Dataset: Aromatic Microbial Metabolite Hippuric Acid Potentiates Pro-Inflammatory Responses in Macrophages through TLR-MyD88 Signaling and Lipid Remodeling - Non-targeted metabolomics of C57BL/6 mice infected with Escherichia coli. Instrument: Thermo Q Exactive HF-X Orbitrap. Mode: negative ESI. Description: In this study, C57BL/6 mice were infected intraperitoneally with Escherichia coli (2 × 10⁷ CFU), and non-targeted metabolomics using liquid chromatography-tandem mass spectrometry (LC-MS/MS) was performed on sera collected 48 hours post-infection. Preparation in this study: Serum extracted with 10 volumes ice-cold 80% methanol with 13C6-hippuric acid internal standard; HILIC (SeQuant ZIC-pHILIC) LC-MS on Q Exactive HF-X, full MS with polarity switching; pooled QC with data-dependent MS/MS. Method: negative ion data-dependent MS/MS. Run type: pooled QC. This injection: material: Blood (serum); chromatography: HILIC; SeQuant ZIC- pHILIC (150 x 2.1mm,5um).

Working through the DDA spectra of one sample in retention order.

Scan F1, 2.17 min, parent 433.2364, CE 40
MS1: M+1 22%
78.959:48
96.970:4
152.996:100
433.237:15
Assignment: Ion formula C21H38O7P-; adduct and structure open. Likely class: Glycerophospholipids. Estimated probability 1.00.
Fragment ions: 78.959: O3P-; 96.970: H2O4P-; 152.996: C3H6O5P-; 433.237: C21H38O7P- precursor

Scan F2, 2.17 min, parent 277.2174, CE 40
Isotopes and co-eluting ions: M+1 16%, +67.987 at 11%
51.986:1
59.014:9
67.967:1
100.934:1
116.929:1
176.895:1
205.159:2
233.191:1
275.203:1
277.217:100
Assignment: C18H29O2-; most likely C18H30O2 as [M-H]-. No structure assigned. Likely class: Fatty Acyls. Estimated probability 0.96.
Fragment ions: 59.014: C2H3O2-; 205.159: C14H21O- loss of C4H8O; 233.191: C16H25O- loss of C2H4O; 277.217: C18H29O2- precursor

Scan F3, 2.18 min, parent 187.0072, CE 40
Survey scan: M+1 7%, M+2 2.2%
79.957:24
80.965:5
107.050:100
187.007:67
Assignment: C7H7O4S-; most likely C7H8O4S as [M-H]-. No structure assigned. Likely class: Organic sulfuric acids and derivatives. Estimated probability 1.00.
Possible structures for C7H8O4S [M-H]- (probability): p-Cresol sulfate, Cc1ccc(OS(=O)(=O)O)cc1 (0.31); (3-methylphenyl) hydrogen sulfate, Cc1cccc(OS(=O)(=O)O)c1 (0.10); o-cresol sulfate, Cc1ccccc1OS(=O)(=O)O (0.08); none of these (0.51)
Fragment ions: 80.965: HO3S-; 107.050: C7H7O- loss of SO3; 187.007: C7H7O4S- precursor

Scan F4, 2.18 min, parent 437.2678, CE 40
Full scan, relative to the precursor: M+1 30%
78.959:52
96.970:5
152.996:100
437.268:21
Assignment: Lipid LPA 18:0 (C21H43O7P, [M-H]-), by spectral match. Branching and the place of the chain on the backbone are not determined. Compound class: lysophosphatidic acid.
Fragment ions: 78.959: O3P-; 96.970: H2O4P-; 152.996: C3H6O5P-; 437.268: C21H42O7P- precursor

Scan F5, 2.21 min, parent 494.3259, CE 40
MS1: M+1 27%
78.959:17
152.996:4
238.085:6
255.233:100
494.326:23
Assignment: Ion formula C24H49NO7P-; adduct and structure open. Likely class: Glycerophospholipids. Estimated probability 0.99.
Fragment ions: 78.959: O3P-; 238.085: C8H17NO5P-; 255.233: C16H31O2-; 494.326: C24H49NO7P- precursor

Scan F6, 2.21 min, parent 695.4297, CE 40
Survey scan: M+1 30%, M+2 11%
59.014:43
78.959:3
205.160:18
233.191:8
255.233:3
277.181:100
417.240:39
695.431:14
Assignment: Antioxidant 697, C40H60N2O8, [M-H]-, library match (level 2). SMILES CC(C)(C)c1cc(CCC(=O)OCCNC(=O)C(=O)NCCOC(=O)CCc2cc(C(C)(C)C)c(O)c(C(C)(C)C)c2)cc(C(C)(C)C)c1O.
Fragment ions: 59.014: C2H3O2- acetate or sugar cross-ring ion; 205.160: C14H21O- (piece *c1cc(C(C)(C)C)c(O)c(C(C)(C)C)c1); 233.191: C16H25O- (piece *CCc1cc(C(C)(C)C)c(O)c(C(C)(C)C)c1); 277.181: C17H25O3- (piece *OC(=O)CCc1cc(C(C)(C)C)c(O)c(C(C)(C)C)c1); 417.240: C23H33N2O5-; 695.431: C40H59N2O8- precursor

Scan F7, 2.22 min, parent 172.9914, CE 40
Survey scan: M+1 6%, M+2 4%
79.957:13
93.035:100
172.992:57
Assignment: C6H6O4S, seen as [M-H]-; assigned to Phenylsulfate, O=S(=O)(O)Oc1ccccc1. Estimated probability 0.91.
Possible structures for C6H6O4S [M-H]- (probability): Phenylsulfate, O=S(=O)(O)Oc1ccccc1 (0.91); none of these (0.09)
Fragment ions: 93.035: C6H5O- (piece *Oc1ccccc1); 172.992: C6H5O4S- precursor

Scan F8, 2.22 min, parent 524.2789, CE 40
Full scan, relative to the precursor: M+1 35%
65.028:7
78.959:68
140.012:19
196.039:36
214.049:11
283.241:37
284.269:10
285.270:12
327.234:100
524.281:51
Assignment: [M-H]- of LPE 22:6, C27H44NO7P (rule-based lipid annotation).
Fragment ions: 78.959: O3P-; 140.012: C2H7NO4P-; 196.039: C5H11NO5P-; 214.049: C5H13NO6P-; 327.234: C22H31O2-; 524.281: C27H43NO7P- precursor

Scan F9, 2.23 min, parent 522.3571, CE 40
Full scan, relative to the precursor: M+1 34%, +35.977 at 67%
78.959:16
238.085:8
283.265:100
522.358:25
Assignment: Ion formula C26H53NO7P-; adduct and structure open. Likely class: Glycerophospholipids. Estimated probability 1.00.
Fragment ions: 78.959: O3P-; 238.085: C8H17NO5P-; 283.265: C18H35O2-; 522.358: C26H53NO7P- precursor

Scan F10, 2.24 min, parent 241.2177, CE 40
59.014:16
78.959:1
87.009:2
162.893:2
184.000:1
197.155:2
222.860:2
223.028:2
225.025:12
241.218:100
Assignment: Ion formula C15H29O2-; adduct and structure open. May be an in-source fragment. Estimated probability 0.95.
Fragment ions: 59.014: C2H3O2-; 197.155: C12H21O2- loss of C3H8; 241.218: C15H29O2- precursor

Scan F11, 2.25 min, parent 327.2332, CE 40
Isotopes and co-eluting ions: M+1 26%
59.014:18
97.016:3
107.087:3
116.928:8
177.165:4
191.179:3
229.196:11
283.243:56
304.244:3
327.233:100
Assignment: Ion formula C22H31O2-; adduct and structure open. Likely class: Fatty Acyls. May be an in-source fragment. Estimated probability 1.00.
Fragment ions: 59.014: C2H3O2-; 107.087: C8H11-; 177.165: C13H21-; 229.196: C17H25- loss of C5H6O2; 283.243: C21H31- loss of CO2; 327.233: C22H31O2- precursor

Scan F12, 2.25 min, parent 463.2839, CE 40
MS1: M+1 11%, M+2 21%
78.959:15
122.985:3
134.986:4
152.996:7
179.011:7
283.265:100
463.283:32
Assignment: C23H44O7P-; most likely C23H45O7P as [M-H]-. No structure assigned. Likely class: Glycerophospholipids. Estimated probability 0.96.
Fragment ions: 78.959: O3P-; 152.996: C3H6O5P-; 179.011: C5H8O5P-; 283.265: C18H35O2-; 463.283: C23H44O7P- precursor

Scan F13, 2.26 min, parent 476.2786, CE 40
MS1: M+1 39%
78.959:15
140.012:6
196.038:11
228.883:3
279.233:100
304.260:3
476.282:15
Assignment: LPE 18:2, C23H44NO7P, [M-H]-; lysophosphatidylethanolamine by its class-specific fragments. The chain is known only by its carbons and double bonds.
Fragment ions: 78.959: O3P-; 140.012: C2H7NO4P-; 196.038: C5H11NO5P-; 279.233: C18H31O2-; 476.282: C23H43NO7P- precursor

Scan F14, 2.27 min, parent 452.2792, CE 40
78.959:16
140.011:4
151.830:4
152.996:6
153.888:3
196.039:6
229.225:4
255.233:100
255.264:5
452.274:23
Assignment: Fragments are those of a lysophosphatidylethanolamine. Mass fits LPE 16:0, C21H44NO7P, as [M-H]-. Branching and the place of the chain on the backbone are not determined.
Fragment ions: 78.959: O3P-; 140.011: C2H7NO4P-; 152.996: C3H6O5P-; 196.039: C5H11NO5P-; 255.233: C16H31O2-; 452.274: C21H43NO7P- precursor

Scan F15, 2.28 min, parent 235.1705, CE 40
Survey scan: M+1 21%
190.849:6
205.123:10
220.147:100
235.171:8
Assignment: C15H23O2-; most likely C15H24O2 as [M-H]-. No structure assigned. Likely class: Phenols. Estimated probability 1.00.
Possible structures for C15H24O2 [M-H]- (probability): 2,6-di-tert-butyl-4-methoxyphenol, COc1cc(C(C)(C)C)c(O)c(C(C)(C)C)c1 (0.31); 2,5-Di-tert-butyl-4-methoxyphenol, COc1cc(C(C)(C)C)c(O)cc1C(C)(C)C (0.16); none of these (0.53)
Fragment ions: 205.123: C13H17O2- loss of C2H6; 220.147: C14H20O2-•; 235.171: C15H23O2- precursor

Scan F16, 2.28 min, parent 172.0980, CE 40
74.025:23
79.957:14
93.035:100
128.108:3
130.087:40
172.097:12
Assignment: C8H14NO3-; most likely C8H15NO3 as [M-H]-. No structure assigned. Likely class: Carboxylic acids and derivatives. Estimated probability 0.99.
Possible structures for C8H15NO3 [M-H]- (probability): N-acetyl-l-leucine, CC(=O)NC(CC(C)C)C(=O)O (0.38); N-acetyl-d-norleucine, CCCCC(NC(C)=O)C(=O)O (0.09); N-Acetyl-allo-isoleucine, CCC(C)C(NC(C)=O)C(=O)O (0.08); none of these (0.45)
Fragment ions: 74.025: C2H4NO2- loss of C6H10O; 93.035: C6H5O- loss of C2H9NO2; 130.087: C6H12NO2- loss of C2H2O; 172.097: C8H14NO3- precursor

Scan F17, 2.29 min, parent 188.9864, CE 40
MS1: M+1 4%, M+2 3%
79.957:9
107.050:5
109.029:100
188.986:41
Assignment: C6H5O5S-; most likely C6H6O5S as [M-H]-. No structure assigned. Estimated probability 1.00.
Possible structures for C6H6O5S [M-H]- (probability): Pyrocatechol sulfate, O=S(=O)(O)Oc1ccccc1O (0.33); Quinol sulfate, O=S(=O)(O)Oc1ccc(O)cc1 (0.05); none of these (0.62)
Fragment ions: 109.029: C6H5O2- loss of SO3; 188.986: C6H5O5S- precursor

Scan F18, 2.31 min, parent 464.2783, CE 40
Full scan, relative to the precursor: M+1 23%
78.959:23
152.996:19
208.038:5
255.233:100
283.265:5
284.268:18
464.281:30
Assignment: C22H43NO7P-; most likely C22H44NO7P as [M-H]-. No structure assigned. Likely class: Glycerophospholipids. Estimated probability 0.76.
Fragment ions: 78.959: O3P-; 152.996: C3H6O5P-; 208.038: C6H11NO5P-; 255.233: C16H31O2-; 464.281: C22H43NO7P- precursor

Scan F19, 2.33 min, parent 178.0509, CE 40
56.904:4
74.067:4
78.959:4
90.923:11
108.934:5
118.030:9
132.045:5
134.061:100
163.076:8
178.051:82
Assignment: C9H8NO3-; most likely C9H9NO3 as [M-H]-. No structure assigned. Estimated probability 0.99.
Possible structures for C9H9NO3 [M-H]- (probability): Hippuric acid, O=C(O)CNC(=O)c1ccccc1 (0.19); [CH-]=[NH+]C1=CC2OC2(C=CC(=O)O)C1 (0.10); 3,4-dihydro-2H-1,4-benzoxazine-2-carboxylic acid, O=C(O)C1CNc2ccccc2O1 (0.05); 4-Acetamidobenzoic acid, CC(=O)Nc1ccc(C(=O)O)cc1 (0.03); none of these (0.63)
Fragment ions: 118.030: C7H4NO- loss of C2H4O2; 132.045: C8H6NO- loss of CH2O2; 134.061: C8H8NO- loss of CO2; 178.051: C9H8NO3- precursor

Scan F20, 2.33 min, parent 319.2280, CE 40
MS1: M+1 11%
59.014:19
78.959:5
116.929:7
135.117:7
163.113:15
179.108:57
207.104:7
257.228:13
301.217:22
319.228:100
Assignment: [M-H]- of C20H32O3. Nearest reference: FA 20:4;O; the fit is partial. Class: fatty acid.
Fragment ions: 59.014: C2H3O2-; 135.117: C10H15-; 163.113: C11H15O-; 179.108: C11H15O2-; 257.228: C19H29- loss of CH2O3; 301.217: C20H29O2- loss of H2O; 319.228: C20H31O3- precursor

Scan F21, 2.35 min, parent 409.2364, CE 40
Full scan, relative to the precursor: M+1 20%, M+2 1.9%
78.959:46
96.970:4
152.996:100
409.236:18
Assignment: Ion formula C19H38O7P-; adduct and structure open. Likely class: Glycerophospholipids. Estimated probability 1.00.
Fragment ions: 78.959: O3P-; 152.996: C3H6O5P-; 409.236: C19H38O7P- precursor

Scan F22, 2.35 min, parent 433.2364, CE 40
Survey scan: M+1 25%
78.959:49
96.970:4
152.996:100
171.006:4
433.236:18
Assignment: Ion formula C21H38O7P-; adduct and structure open. Likely class: Glycerophospholipids. Estimated probability 1.00.
Fragment ions: 78.959: O3P-; 96.970: H2O4P-; 152.996: C3H6O5P-; 433.236: C21H38O7P- precursor

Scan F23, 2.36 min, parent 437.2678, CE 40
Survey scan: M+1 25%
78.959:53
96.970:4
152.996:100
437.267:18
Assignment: C21H43O7P, seen as [M-H]-: LPA 18:0. Belongs to lysophosphatidic acid.
Fragment ions: 78.959: O3P-; 96.970: H2O4P-; 152.996: C3H6O5P-; 437.267: C21H42O7P- precursor

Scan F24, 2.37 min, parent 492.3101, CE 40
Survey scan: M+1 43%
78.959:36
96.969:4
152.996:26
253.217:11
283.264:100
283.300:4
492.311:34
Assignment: C24H47NO7P- fits the precursor and fragments; [M-H]- of C24H48NO7P. Structure not assigned.
Fragment ions: 78.959: O3P-; 96.969: H2O4P-; 152.996: C3H6O5P-; 253.217: C16H29O2-; 283.264: C18H35O2-; 283.300: C19H39O-; 492.311: C24H47NO7P- precursor

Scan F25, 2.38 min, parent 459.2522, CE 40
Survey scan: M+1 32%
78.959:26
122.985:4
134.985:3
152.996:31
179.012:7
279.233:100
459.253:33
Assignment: Ion formula probably C23H40O7P-. Estimated probability 0.50.
Fragment ions: 78.959: O3P-; 152.996: C3H6O5P-; 179.012: C5H8O5P-; 279.233: C18H31O2-; 459.253: C23H40O7P- precursor

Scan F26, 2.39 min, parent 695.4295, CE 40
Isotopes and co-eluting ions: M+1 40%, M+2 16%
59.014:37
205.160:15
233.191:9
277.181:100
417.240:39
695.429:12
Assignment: C40H60N2O8, seen as [M-H]-. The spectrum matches Antioxidant 697, CC(C)(C)c1cc(CCC(=O)OCCNC(=O)C(=O)NCCOC(=O)CCc2cc(C(C)(C)C)c(O)c(C(C)(C)C)c2)cc(C(C)(C)C)c1O (MSI level 2). No standard was run, so an isomer is possible.
Fragment ions: 59.014: C2H3O2- acetate or sugar cross-ring ion; 205.160: C14H21O- (piece *c1cc(C(C)(C)C)c(O)c(C(C)(C)C)c1); 233.191: C16H25O- (piece *CCc1cc(C(C)(C)C)c(O)c(C(C)(C)C)c1); 277.181: C17H25O3- (piece *OC(=O)CCc1cc(C(C)(C)C)c(O)c(C(C)(C)C)c1); 417.240: C23H33N2O5-; 695.429: C40H59N2O8- precursor

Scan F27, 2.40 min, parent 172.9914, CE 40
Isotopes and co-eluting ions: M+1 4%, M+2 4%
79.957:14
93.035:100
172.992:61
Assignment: C6H6O4S, seen as [M-H]-; assigned to Phenylsulfate, O=S(=O)(O)Oc1ccccc1. Likely class: Organic sulfuric acids and derivatives. Estimated probability 0.94.
Possible structures for C6H6O4S [M-H]- (probability): Phenylsulfate, O=S(=O)(O)Oc1ccccc1 (0.94); none of these (0.06)
Fragment ions: 93.035: C6H5O- (piece *Oc1ccccc1); 172.992: C6H5O4S- precursor

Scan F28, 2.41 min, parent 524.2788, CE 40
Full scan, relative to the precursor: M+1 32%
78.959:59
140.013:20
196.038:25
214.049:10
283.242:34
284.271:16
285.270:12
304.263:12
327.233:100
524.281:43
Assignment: LPE 22:6, C27H44NO7P, [M-H]-; lysophosphatidylethanolamine by its class-specific fragments. Double-bond position and branching are not determined.
Fragment ions: 78.959: O3P-; 140.013: C2H7NO4P-; 196.038: C5H11NO5P-; 214.049: C5H13NO6P-; 327.233: C22H31O2-; 524.281: C27H43NO7P- precursor

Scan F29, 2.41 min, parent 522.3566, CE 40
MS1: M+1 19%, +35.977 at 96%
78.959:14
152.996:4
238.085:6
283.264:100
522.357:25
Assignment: Ion formula C26H53NO7P-; adduct and structure open. Likely class: Glycerophospholipids. Estimated probability 1.00.
Fragment ions: 78.959: O3P-; 152.996: C3H6O5P-; 238.085: C8H17NO5P-; 283.264: C18H35O2-; 522.357: C26H53NO7P- precursor

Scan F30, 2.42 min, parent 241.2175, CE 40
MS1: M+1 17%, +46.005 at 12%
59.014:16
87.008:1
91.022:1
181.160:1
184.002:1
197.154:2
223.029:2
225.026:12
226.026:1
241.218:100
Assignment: Ion formula C15H29O2-; adduct and structure open. May be an in-source fragment. Estimated probability 0.95.
Fragment ions: 59.014: C2H3O2-; 181.160: C12H21O- loss of C3H8O; 197.154: C12H21O2- loss of C3H8; 241.218: C15H29O2- precursor
